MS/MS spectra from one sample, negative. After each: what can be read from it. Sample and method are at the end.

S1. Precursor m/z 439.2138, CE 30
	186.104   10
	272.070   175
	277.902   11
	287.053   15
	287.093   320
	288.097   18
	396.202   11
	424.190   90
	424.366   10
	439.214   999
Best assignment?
Likely formula C26H32O6 ([M-H]-, ion C26H31O6-). RT = 415 s.
Annotated peaks: 272.070 = C15H12O5-• | 287.093 = C16H15O5- | 424.190 = C25H28O6-• | 439.214 = C26H31O6- (precursor)

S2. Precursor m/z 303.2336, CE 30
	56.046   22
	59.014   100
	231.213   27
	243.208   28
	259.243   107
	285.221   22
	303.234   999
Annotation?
Likely formula C20H32O2 ([M-H]-, ion C20H31O2-). RT = 448 s.
Annotated peaks: 59.014 = C2H3O2- | 231.213 = C17H27- (C3H4O2 lost) | 259.243 = C19H31- (CO2 lost) | 303.234 = C20H31O2- (precursor)

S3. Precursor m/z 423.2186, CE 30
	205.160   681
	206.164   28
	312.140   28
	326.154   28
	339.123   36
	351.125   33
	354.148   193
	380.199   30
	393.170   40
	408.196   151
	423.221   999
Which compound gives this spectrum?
Likely formula C26H32O5 ([M-H]-, ion C26H31O5-). RT = 428 s.
Annotated peaks: 205.160 = C14H21O- | 339.123 = C20H19O5- (C6H12 lost) | 351.125 = C21H19O5- (C5H12 lost) | 354.148 = C21H22O5-• | 408.196 = C25H28O5-• | 423.221 = C26H31O5- (precursor)

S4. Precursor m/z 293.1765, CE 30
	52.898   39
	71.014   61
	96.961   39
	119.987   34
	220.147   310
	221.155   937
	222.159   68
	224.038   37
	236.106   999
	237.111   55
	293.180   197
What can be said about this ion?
Ion formula C17H25O4-; adduct and structure open. RT = 417 s.
Annotated peaks: 71.014 = C3H3O2- | 220.147 = C14H20O2-• | 221.155 = C14H21O2- (C3H4O2 lost) | 236.106 = C13H16O4-• | 293.180 = C17H25O4- (precursor)

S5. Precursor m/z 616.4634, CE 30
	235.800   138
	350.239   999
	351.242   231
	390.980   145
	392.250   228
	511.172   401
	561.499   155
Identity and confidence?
Likely formula C34H67NO6S ([M-H]-, ion C34H66NO6S-). Class: Fatty Acyls. RT = 430 s.
Annotated peaks: 350.239 = C17H36NO4S- | 392.250 = C19H38NO5S-

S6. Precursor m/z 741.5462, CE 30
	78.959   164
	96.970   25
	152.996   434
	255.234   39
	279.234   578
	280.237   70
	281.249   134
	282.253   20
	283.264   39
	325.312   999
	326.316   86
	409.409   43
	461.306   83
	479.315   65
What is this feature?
Level 3: PA 18:2_21:0 | C42H79O8P | [M-H]-. RT = 413 s.
Annotated peaks: 78.959 = O3P- | 152.996 = C3H6O5P- | 279.234 = C18H31O2- | 281.249 = C18H33O2- | 325.312 = C21H41O2- | 461.306 = C24H46O6P- | 479.315 = C24H48O7P-

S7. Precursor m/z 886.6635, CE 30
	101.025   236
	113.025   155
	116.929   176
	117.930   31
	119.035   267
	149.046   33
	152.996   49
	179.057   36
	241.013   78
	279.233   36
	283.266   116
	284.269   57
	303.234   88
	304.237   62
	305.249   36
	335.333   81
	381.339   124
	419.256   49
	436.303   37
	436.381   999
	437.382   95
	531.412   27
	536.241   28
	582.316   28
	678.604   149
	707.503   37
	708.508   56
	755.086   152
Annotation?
Ion formula C49H92NO12-; adduct and structure open. RT = 434 s.
Annotated peaks: 101.025 = C4H5O3- | 113.025 = C5H5O3- | 119.035 = C4H7O4- | 283.266 = C18H35O2- | 303.234 = C20H31O2- | 335.333 = C23H43O- | 381.339 = C24H45O3- | 436.381 = C27H50NO3- | 678.604 = C42H80NO5-

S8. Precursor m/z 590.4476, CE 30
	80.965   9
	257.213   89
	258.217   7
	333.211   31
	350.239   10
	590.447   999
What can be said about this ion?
Ion formula C32H64NO6S-; adduct and structure open. RT = 421 s.
Annotated peaks: 80.965 = HO3S- | 257.213 = C15H29O3- | 333.211 = C17H33O4S- | 350.239 = C17H36NO4S- | 590.447 = C32H64NO6S- (precursor)

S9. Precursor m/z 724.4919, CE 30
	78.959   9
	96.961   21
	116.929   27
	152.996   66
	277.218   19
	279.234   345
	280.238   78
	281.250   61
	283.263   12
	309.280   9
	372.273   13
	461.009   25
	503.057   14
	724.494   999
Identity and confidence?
Likely formula C40H72NO8P ([M-H]-, ion C40H71NO8P-). RT = 423 s.
Annotated peaks: 152.996 = C3H6O5P- | 277.218 = C18H29O2- | 279.234 = C18H31O2- | 281.250 = C18H33O2- | 724.494 = C40H71NO8P- (precursor)

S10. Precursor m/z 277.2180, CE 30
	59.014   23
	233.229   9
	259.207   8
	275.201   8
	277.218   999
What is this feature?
Ion formula C18H29O2-; adduct and structure open. Possibly formed in the source. RT = 431 s.
Annotated peaks: 59.014 = C2H3O2- | 233.229 = C17H29- (CO2 lost) | 259.207 = C18H27O- (H2O lost) | 277.218 = C18H29O2- (precursor)

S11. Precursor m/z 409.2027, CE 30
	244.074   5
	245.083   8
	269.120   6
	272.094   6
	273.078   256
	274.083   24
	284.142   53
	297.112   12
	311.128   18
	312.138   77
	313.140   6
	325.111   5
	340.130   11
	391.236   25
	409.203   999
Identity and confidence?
Likely formula C25H30O5 ([M-H]-, ion C25H29O5-). RT = 447 s.
Possible structures for C25H30O5 [M-H]- (probability): CC(C)=CCC1C(C)=CCC2(C)C(=O)c3c(c(C=O)c(O)c(O)c3C(C)C)C(=O)C12, p=0.15 | Heliocide H4, CC(C)=CCC1C(C)=CCC2C(=O)c3c(C=O)c(O)c(O)c(C(C)C)c3C(=O)C21C, p=0.09 | CC(C)=CCCC1=CCC2(C)C(=O)c3c(c(C=O)c(O)c(O)c3C(C)C)C(=O)C2C1, p=0.09 | CC(C)=CCCC1=CCC2C(=O)c3c(C=O)c(O)c(O)c(C(C)C)c3C(=O)C2(C)C1, p=0.09 | something else, p=0.58
Annotated peaks: 273.078 = C15H13O5- | 284.142 = C18H20O3-• | 311.128 = C19H19O4- (C6H10O lost) | 312.138 = C19H20O4-• | 409.203 = C25H29O5- (precursor)

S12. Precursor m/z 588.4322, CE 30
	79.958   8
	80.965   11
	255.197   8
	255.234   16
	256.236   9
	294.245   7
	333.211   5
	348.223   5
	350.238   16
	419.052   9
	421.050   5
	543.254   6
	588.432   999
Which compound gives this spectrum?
Likely formula C32H63NO6S ([M-H]-, ion C32H62NO6S-). Class: Fatty Acyls. RT = 415 s.
Possible structures for C32H63NO6S [M-H]- (probability): CC(C)CCCCCCCCCCCC(O)C(CS(=O)(=O)O)NC(=O)C(=O)CCCCCCCCCCC(C)C, p=0.29 | CCCCCC=CCCCCCCC(O)C(=O)NC(CS(=O)(=O)O)C(O)CCCCCCCCCCCCCC, p=0.17 | something else, p=0.54
Annotated peaks: 80.965 = HO3S- | 255.197 = C15H27O3- | 255.234 = C16H31O2- | 294.245 = C18H32NO2- | 333.211 = C17H33O4S- | 348.223 = C17H34NO4S- | 350.238 = C17H36NO4S- | 588.432 = C32H62NO6S- (precursor)

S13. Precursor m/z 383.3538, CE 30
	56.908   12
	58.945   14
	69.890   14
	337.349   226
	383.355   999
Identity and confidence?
Ion formula C24H47O3-; adduct and structure open. Class: Fatty Acyls. RT = 413 s.
Annotated peaks: 337.349 = C23H45O- (CH2O2 lost) | 383.355 = C24H47O3- (precursor)

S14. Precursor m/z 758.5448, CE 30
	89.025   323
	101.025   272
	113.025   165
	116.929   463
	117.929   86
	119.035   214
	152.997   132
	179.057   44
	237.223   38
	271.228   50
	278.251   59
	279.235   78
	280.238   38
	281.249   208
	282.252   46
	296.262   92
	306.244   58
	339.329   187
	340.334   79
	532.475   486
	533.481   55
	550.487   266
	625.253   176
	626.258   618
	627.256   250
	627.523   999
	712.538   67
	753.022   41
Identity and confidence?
Ion formula C41H76NO11-; adduct and structure open. RT = 448 s.
Annotated peaks: 89.025 = C3H5O3- | 101.025 = C4H5O3- | 113.025 = C5H5O3- | 119.035 = C4H7O4- | 179.057 = C6H11O6- | 271.228 = C16H31O3- | 279.235 = C18H31O2- | 281.249 = C18H33O2- | 306.244 = C19H32NO2- | 339.329 = C22H43O2- | 532.475 = C34H62NO3- | 550.487 = C34H64NO4- | 627.523 = C37H71O7- | 712.538 = C40H74NO9- (CH2O2 lost)

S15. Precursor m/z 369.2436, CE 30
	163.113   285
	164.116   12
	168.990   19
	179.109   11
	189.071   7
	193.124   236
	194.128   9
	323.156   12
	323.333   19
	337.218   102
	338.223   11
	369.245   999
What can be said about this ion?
Likely formula C24H34O3 ([M-H]-, ion C24H33O3-). RT = 425 s.
Annotated peaks: 163.113 = C11H15O- | 193.124 = C12H17O2- | 337.218 = C23H29O2- (CH4O lost) | 369.245 = C24H33O3- (precursor)

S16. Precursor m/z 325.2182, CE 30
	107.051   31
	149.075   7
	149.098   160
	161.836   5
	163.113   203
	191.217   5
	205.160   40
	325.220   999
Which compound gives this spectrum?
Likely formula C22H30O2 ([M-H]-, ion C22H29O2-). RT = 432 s.
Possible structures for C22H30O2 [M-H]- (probability): Cc1cc(Cc2cc(C)cc(C(C)(C)C)c2O)c(O)c(C(C)C)c1, p=0.15 | 2,4-ditert-butyl-6-[(2-hydroxy-5-methylphenyl)methyl]phenol, Cc1ccc(O)c(Cc2cc(C(C)(C)C)cc(C(C)(C)C)c2O)c1, p=0.06 | 2,6-ditert-butyl-4-[(2-hydroxy-5-methylphenyl)methyl]phenol, Cc1ccc(O)c(Cc2cc(C(C)(C)C)c(O)c(C(C)(C)C)c2)c1, p=0.03 | something else, p=0.76
Annotated peaks: 107.051 = C7H7O- | 149.098 = C10H13O- | 163.113 = C11H15O- | 205.160 = C14H21O- | 325.220 = C22H29O2- (precursor)

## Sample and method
MS platform: Thermo Orbitrap Exploris 120
Group: thermophile
Strain: isolate GR1
Method: negative ion mode
Treatment: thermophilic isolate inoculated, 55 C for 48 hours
Material: sterilized milk culture
Run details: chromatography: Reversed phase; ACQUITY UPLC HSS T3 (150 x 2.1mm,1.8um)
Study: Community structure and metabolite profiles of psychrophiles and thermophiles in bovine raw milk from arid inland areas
